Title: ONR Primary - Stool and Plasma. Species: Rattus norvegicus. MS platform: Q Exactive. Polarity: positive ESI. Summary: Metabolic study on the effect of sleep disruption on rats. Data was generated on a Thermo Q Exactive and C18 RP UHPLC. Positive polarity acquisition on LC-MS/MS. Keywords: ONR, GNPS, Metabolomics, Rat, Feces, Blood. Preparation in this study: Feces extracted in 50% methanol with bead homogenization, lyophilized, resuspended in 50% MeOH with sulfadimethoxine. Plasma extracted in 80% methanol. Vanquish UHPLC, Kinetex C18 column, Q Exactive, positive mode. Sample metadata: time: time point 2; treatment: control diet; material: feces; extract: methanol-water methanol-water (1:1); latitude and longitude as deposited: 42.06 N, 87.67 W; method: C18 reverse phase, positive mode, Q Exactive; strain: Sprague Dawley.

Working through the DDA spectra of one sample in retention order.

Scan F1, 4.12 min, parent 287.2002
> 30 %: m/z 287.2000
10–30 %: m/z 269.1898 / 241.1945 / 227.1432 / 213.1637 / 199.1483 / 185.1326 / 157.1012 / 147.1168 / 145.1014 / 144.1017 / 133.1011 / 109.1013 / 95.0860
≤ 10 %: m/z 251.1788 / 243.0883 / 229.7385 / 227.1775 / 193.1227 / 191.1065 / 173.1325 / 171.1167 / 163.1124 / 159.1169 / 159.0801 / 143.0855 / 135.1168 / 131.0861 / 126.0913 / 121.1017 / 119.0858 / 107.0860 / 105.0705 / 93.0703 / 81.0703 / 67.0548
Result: Ion formula C19H27O2+; adduct and structure open. Estimated probability 1.00.
Peak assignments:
  67.0548 = C5H7+
  81.0703 = C6H9+
  93.0703 = C7H9+
  95.0860 = C7H11+
  105.0705 = C8H9+
  107.0860 = C8H11+
  109.1013 = C8H13+
  119.0858 = C9H11+
  121.1017 = C9H13+
  131.0861 = C10H11+
  133.1011 = C10H13+
  135.1168 = C10H15+
  143.0855 = C11H11+
  145.1014 = C11H13+
  147.1168 = C11H15+
  157.1012 = C12H13+
  159.0801 = C11H11O+
  159.1169 = C12H15+
  163.1124 = C11H15O+
  171.1167 = C13H15+
  173.1325 = C13H17+
  185.1326 = C14H17+
  191.1065 = C12H15O2+
  193.1227 = C12H17O2+
  199.1483 = C15H19+
  213.1637 = C16H21+
  227.1432 = C16H19O+
  241.1945 = C18H25+
  251.1788 = C19H23+
  269.1898 = C19H25O+
  287.2000 = precursor

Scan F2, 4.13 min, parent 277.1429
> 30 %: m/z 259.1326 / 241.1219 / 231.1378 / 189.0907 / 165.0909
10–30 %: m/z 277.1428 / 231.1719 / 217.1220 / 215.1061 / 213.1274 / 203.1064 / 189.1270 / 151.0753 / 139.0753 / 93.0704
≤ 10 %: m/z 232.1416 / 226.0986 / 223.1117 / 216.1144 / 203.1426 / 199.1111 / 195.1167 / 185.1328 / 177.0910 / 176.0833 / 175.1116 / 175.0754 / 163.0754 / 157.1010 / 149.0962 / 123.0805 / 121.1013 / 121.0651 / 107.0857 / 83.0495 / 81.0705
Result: Ion formula C16H21O4+; adduct and structure open. Estimated probability 0.99.
Peak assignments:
  81.0705 = C6H9+
  83.0495 = C5H7O+
  93.0704 = C7H9+
  107.0857 = C8H11+
  121.0651 = C8H9O+
  121.1013 = C9H13+
  123.0805 = C8H11O+
  139.0753 = C8H11O2+
  149.0962 = C10H13O+
  151.0753 = C9H11O2+
  157.1010 = C12H13+
  163.0754 = C10H11O2+
  165.0909 = C10H13O2+
  175.0754 = C11H11O2+
  175.1116 = C12H15O+
  177.0910 = C11H13O2+
  185.1328 = C14H17+
  189.0907 = C12H13O2+
  189.1270 = C13H17O+
  195.1167 = C15H15+
  199.1111 = C14H15O+
  203.1064 = C13H15O2+
  203.1426 = C14H19O+
  213.1274 = C15H17O+
  215.1061 = C14H15O2+
  217.1220 = C14H17O2+
  223.1117 = C16H15O+
  231.1378 = C15H19O2+
  241.1219 = C16H17O2+
  259.1326 = C16H19O3+
  277.1428 = precursor
Candidates, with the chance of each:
  CC1=C(C)C(=O)C(CCC2(C)CCC(=O)O2)=C(C)C1=O as [M+H]+ 0.17
  Tocopheronic acid, CC1=C(C)C(=O)C(CCC(C)(O)CCC(=O)O)=C(C)C1=O as [M+H-H2O]+ 0.11
  CC(=CCC1=C(C)C(=O)C(C)=C(C)C1=O)CCC(=O)O as [M+H]+ 0.09
  other 0.63

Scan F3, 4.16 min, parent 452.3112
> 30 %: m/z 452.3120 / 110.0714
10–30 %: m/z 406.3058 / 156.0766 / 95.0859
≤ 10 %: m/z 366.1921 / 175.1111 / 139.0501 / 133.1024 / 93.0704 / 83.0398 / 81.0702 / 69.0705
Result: Ion C24H42N3O5+, likely [M+H]+ of C24H41N3O5; structure open. Estimated probability 0.77.
Peak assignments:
  69.0705 = C5H9+
  81.0702 = C6H9+
  93.0704 = C7H9+
  95.0859 = C7H11+
  110.0714 = C5H8N3+
  139.0501 = C6H7N2O2+
  156.0766 = C6H10N3O2+
  175.1111 = C12H15O+
  406.3058 = C23H40N3O3+
  452.3120 = precursor
Candidates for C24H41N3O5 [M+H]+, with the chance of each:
  O=C(O)CCCCCCCCCCCCCCCCC(=O)NC(Cc1cnc[nH]1)C(=O)O (in silico) 0.11
  O=C(CCCCCCCC1OC1CCCCCCCCO)NC(Cc1cnc[nH]1)C(=O)O (in silico) 0.08
  other 0.81

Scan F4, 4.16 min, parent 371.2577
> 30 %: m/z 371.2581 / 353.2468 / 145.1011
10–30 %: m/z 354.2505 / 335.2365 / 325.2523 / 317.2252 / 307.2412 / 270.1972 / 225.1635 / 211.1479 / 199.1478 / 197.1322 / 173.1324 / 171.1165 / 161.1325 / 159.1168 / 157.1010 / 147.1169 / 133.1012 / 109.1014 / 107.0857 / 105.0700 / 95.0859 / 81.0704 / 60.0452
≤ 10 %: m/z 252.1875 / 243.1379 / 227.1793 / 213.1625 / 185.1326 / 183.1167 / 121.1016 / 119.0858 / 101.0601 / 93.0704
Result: Ion formula C24H35O3+; adduct and structure open. Likely class: Steroids and steroid derivatives. Estimated probability 1.00.
Peak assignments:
  81.0704 = C6H9+
  93.0704 = C7H9+
  95.0859 = C7H11+
  101.0601 = C5H9O2+
  105.0700 = C8H9+
  107.0857 = C8H11+
  109.1014 = C8H13+
  119.0858 = C9H11+
  121.1016 = C9H13+
  133.1012 = C10H13+
  145.1011 = C11H13+
  147.1169 = C11H15+
  157.1010 = C12H13+
  159.1168 = C12H15+
  161.1325 = C12H17+
  171.1165 = C13H15+
  173.1324 = C13H17+
  183.1167 = C14H15+
  185.1326 = C14H17+
  197.1322 = C15H17+
  199.1478 = C15H19+
  211.1479 = C16H19+
  225.1635 = C17H21+
  227.1793 = C17H23+
  243.1379 = C16H19O2+
  270.1972 = C19H26O+•
  307.2412 = C23H31+
  325.2523 = C23H33O+
  335.2365 = C24H31O+
  353.2468 = C24H33O2+
  371.2581 = precursor

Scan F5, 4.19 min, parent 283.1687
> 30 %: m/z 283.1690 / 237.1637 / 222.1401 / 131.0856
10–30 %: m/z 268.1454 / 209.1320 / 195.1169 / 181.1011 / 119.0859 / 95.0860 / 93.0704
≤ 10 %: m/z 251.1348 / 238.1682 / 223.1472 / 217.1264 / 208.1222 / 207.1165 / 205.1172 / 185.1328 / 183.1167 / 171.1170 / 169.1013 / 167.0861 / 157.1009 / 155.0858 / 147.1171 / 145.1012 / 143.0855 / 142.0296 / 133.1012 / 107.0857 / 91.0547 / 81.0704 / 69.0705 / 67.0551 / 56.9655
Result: Ion formula C19H23O2+; adduct and structure open. Estimated probability 0.99.
Peak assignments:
  67.0551 = C5H7+
  69.0705 = C5H9+
  81.0704 = C6H9+
  91.0547 = C7H7+
  93.0704 = C7H9+
  95.0860 = C7H11+
  107.0857 = C8H11+
  119.0859 = C9H11+
  131.0856 = C10H11+
  133.1012 = C10H13+
  143.0855 = C11H11+
  145.1012 = C11H13+
  147.1171 = C11H15+
  155.0858 = C12H11+
  157.1009 = C12H13+
  167.0861 = C13H11+
  169.1013 = C13H13+
  171.1170 = C13H15+
  181.1011 = C14H13+
  183.1167 = C14H15+
  185.1328 = C14H17+
  195.1169 = C15H15+
  207.1165 = C16H15+
  209.1320 = C16H17+
  222.1401 = C17H18+•
  237.1637 = C18H21+
  268.1454 = C18H20O2+•
  283.1690 = precursor

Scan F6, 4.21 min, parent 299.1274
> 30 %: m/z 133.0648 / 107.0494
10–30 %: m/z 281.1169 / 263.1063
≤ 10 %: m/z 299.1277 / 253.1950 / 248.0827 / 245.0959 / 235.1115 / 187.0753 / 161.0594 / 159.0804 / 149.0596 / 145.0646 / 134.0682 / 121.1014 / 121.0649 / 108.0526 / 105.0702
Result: Level 2: Enterolactone | C18H18O4 | [M+H]+ | O=C1OCC(Cc2cccc(O)c2)C1Cc1cccc(O)c1.
Peak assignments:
  105.0702 = C8H9+
  107.0494 = C7H7O+ from *Cc1cccc(O)c1
  121.0649 = C8H9O+
  133.0648 = C9H9O+
  145.0646 = C10H9O+
  149.0596 = C9H9O2+
  159.0804 = C11H11O+
  161.0594 = C10H9O2+
  187.0753 = C12H11O2+
  235.1115 = C17H15O+
  245.0959 = C18H13O+
  263.1063 = C18H15O2+
  281.1169 = C18H17O3+
  299.1277 = precursor

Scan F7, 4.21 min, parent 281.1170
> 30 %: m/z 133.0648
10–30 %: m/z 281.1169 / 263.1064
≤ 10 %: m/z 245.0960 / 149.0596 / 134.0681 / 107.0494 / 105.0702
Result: Ion formula C18H17O3+; adduct and structure open. Likely class: Furanoid lignans. Estimated probability 0.98.
Peak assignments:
  107.0494 = C7H7O+
  133.0648 = C9H9O+
  149.0596 = C9H9O2+
  245.0960 = C18H13O+
  263.1064 = C18H15O2+
  281.1169 = precursor
Candidates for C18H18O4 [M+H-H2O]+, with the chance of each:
  Enterolactone, O=C1OCC(Cc2cccc(O)c2)C1Cc1cccc(O)c1 0.30
  other 0.70

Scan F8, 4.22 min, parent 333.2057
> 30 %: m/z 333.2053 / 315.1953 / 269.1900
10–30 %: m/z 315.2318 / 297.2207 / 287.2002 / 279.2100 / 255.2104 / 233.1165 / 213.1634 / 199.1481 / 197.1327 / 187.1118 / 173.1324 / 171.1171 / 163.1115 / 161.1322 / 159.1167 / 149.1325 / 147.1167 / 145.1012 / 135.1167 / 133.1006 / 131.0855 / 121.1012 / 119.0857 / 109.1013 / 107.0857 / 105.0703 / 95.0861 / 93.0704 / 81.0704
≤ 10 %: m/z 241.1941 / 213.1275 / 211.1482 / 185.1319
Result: Ion C20H29O4+, likely [M+H]+ of C20H28O4; structure open. Estimated probability 0.89.
Peak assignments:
  81.0704 = C6H9+
  93.0704 = C7H9+
  95.0861 = C7H11+
  105.0703 = C8H9+
  107.0857 = C8H11+
  109.1013 = C8H13+
  119.0857 = C9H11+
  121.1012 = C9H13+
  131.0855 = C10H11+
  133.1006 = C10H13+
  135.1167 = C10H15+
  145.1012 = C11H13+
  147.1167 = C11H15+
  149.1325 = C11H17+
  159.1167 = C12H15+
  161.1322 = C12H17+
  163.1115 = C11H15O+
  171.1171 = C13H15+
  173.1324 = C13H17+
  185.1319 = C14H17+
  187.1118 = C13H15O+
  197.1327 = C15H17+
  199.1481 = C15H19+
  211.1482 = C16H19+
  213.1275 = C15H17O+
  213.1634 = C16H21+
  233.1165 = C14H17O3+
  255.2104 = C19H27+
  269.1900 = C19H25O+
  287.2002 = C19H27O2+
  315.1953 = C20H27O3+
  333.2053 = precursor
